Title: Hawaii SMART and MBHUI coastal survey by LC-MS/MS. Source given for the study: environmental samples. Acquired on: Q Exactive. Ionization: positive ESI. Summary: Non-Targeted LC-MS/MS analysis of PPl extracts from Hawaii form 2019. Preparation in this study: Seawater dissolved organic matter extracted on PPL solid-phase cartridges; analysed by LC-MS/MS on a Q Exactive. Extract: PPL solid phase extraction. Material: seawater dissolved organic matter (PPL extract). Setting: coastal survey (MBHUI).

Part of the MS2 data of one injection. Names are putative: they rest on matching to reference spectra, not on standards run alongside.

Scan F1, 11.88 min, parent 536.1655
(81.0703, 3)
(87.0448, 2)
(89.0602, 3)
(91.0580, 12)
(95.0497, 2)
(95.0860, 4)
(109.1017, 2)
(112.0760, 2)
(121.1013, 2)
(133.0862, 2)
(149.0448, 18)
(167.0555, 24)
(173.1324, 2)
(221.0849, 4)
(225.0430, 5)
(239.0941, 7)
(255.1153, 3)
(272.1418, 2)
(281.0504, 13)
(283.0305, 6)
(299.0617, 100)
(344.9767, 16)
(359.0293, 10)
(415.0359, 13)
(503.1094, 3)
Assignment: Unknown.

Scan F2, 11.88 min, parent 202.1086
(79.0297, 9) (C4H3N2+)
(93.0453, 9) (C5H5N2+)
(95.0609, 2)
(119.0606, 2)
(120.0559, 20) (C6H6N3+ (C4H6N2 lost))
(121.0637, 6)
(134.0715, 6) (C7H8N3+ (C3H4N2 lost))
(161.0822, 100) (C8H9N4+ (C2H3N lost))
(162.0901, 5)
(175.0979, 6) (C9H11N4+ (HCN lost))
(179.0066, 2)
(179.0928, 16)
(202.1088, 37) (precursor)
Assignment: The ion is C10H12N5+. Confidence 0.99.

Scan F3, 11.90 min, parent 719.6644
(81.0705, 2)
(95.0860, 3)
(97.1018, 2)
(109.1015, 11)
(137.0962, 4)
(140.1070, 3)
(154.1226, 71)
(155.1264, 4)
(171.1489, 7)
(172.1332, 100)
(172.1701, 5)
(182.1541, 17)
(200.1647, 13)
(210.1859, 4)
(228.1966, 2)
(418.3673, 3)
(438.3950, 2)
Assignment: Unassigned.

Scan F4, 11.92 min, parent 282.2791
(79.0547, 7)
(81.0705, 32) (C6H9+)
(83.0861, 49) (C6H11+)
(85.1017, 11) (C6H13+)
(86.0607, 11) (C4H8NO+)
(93.0704, 18) (C7H9+)
(95.0861, 36) (C7H11+)
(97.0653, 15) (C6H9O+)
(97.1017, 46) (C7H13+)
(100.0763, 21) (C5H10NO+)
(107.0860, 18) (C8H11+)
(109.1015, 23) (C8H13+)
(111.0807, 16) (C7H11O+)
(111.1172, 25) (C8H15+)
(114.0916, 20) (C6H12NO+)
(121.1013, 26) (C9H13+)
(123.1169, 11) (C9H15+)
(125.0964, 10) (C8H13O+)
(125.1324, 5) (C9H17+)
(128.1070, 14) (C7H14NO+)
(135.1170, 33) (C10H15+)
(137.1326, 7) (C10H17+)
(139.1116, 8) (C9H15O+)
(142.1227, 7) (C8H16NO+)
(149.1325, 23) (C11H17+)
(153.1275, 5) (C10H17O+)
(163.1483, 13)
(165.1635, 4) (C12H21+)
(177.1640, 9)
(181.1588, 4) (C12H21O+)
(184.1696, 5) (C11H22NO+ (C7H14 lost))
(191.1789, 6)
(240.2682, 6)
(247.2421, 45) (C18H31+ (H2O + NH3 lost))
(265.2526, 37) (C18H33O+ (NH3 lost))
(282.2790, 100) (precursor)
Assignment: Lipid FA 18:1 amide (C18H35NO, [M+H]+), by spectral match.

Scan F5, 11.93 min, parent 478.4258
(81.0704, 6) (C6H9+)
(84.0813, 2)
(93.0704, 2)
(95.0862, 6) (C7H11+)
(109.1016, 2)
(121.1017, 2)
(149.1328, 3)
(161.1329, 4) (C12H17+)
(178.1591, 3)
(196.1696, 100) (C12H22NO+)
(197.1732, 11)
(213.1963, 5)
(214.1237, 2)
(214.1801, 51) (C12H24NO2+)
(311.2946, 15) (C20H39O2+)
(460.4160, 7) (C30H54NO2+ (H2O lost))
Assignment: The ion is C30H56NO3+. Class: Fatty Acyls. Confidence 0.96.
